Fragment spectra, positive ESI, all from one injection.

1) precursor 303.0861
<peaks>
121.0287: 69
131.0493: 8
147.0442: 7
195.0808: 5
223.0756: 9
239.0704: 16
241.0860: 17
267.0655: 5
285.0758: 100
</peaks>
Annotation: Likely formula C16H14O6 ([M+H]+, ion C16H15O6+). It comes off at 10.6 min.
Annotated peaks: 121.0287 = C7H5O2+ | 131.0493 = C9H7O+ | 147.0442 = C9H7O2+ | 195.0808 = C14H11O+ | 223.0756 = C15H11O2+ (CH4O4 lost) | 239.0704 = C15H11O3+ (CH2O2 + H2O lost) | 241.0860 = C15H13O3+ (CH2O3 lost) | 267.0655 = C16H11O4+ (2 H2O lost) | 285.0758 = C16H13O5+ (H2O lost)

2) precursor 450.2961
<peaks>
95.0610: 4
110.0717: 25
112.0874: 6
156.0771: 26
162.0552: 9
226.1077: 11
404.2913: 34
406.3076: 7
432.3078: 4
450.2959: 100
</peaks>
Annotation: The ion is C24H40N3O5+. This ion alone may not settle the call. It comes off at 10.6 min.
Annotated peaks: 95.0610 = C5H7N2+ | 110.0717 = C5H8N3+ | 112.0874 = C5H10N3+ | 156.0771 = C6H10N3O2+ | 162.0552 = C9H8NO2+ | 226.1077 = C11H16NO4+ | 404.2913 = C23H38N3O3+ (CH2O2 lost) | 406.3076 = C23H40N3O3+ (CO2 lost) | 450.2959 = C24H40N3O5+ (precursor)

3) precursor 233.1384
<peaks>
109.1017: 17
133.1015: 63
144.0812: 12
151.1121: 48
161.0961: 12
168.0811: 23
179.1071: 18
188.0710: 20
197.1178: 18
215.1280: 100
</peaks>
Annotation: Likely formula C11H20O5 ([M+H]+, ion C11H21O5+). It comes off at 10.6 min.
Annotated peaks: 109.1017 = C8H13+ | 133.1015 = C10H13+ | 151.1121 = C10H15O+ (CH6O4 lost) | 161.0961 = C11H13O+ (H8O4 lost) | 179.1071 = C11H15O2+ (3 H2O lost) | 197.1178 = C11H17O3+ (2 H2O lost) | 215.1280 = C11H19O4+ (H2O lost)
Ranked candidates for C11H20O5 [M+H]+: 3-hydroxyundecanedioic acid, O=C(O)CCCCCCCC(O)CC(=O)O 45% | other 55%

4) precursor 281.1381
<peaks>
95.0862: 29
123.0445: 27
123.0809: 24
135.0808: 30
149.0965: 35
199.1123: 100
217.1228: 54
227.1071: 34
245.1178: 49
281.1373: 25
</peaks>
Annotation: Likely formula C15H20O5 ([M+H]+, ion C15H21O5+). It comes off at 10.7 min.
Annotated peaks: 95.0862 = C7H11+ | 123.0445 = C7H7O2+ | 123.0809 = C8H11O+ | 135.0808 = C9H11O+ | 149.0965 = C10H13O+ | 199.1123 = C14H15O+ (CH6O4 lost) | 217.1228 = C14H17O2+ (CH2O2 + H2O lost) | 227.1071 = C15H15O2+ (3 H2O lost) | 245.1178 = C15H17O3+ (2 H2O lost) | 281.1373 = C15H21O5+ (precursor)

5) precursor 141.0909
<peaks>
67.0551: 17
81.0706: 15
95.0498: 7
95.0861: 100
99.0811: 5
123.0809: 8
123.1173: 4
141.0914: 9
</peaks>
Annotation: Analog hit: FA 9:2 | [M+H]+ | delta -14.0157 | -CH2. So [M+H]+ of C8H12O2. Suggests one CH2 fewer (demethylated form or lower homolog). The scaffold is a hypothesis. It comes off at 10.6 min.
Annotated peaks: 67.0551 = C5H7+ (C3H6O2 lost) | 81.0706 = C6H9+ (C2H4O2 lost) | 95.0498 = C6H7O+ (C2H6O lost) | 95.0861 = C7H11+ (CH2O2 lost) | 99.0811 = C6H11O+ (C2H2O lost) | 123.0809 = C8H11O+ (H2O lost) | 141.0914 = C8H13O2+ (precursor)

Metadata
Source given for the study: C57BL/6
Mass spectrometer: Q-Exactive
Study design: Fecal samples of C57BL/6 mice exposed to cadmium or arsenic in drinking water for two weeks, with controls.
Sample: method: nanoLC Q-Exactive positive DDA
Dataset: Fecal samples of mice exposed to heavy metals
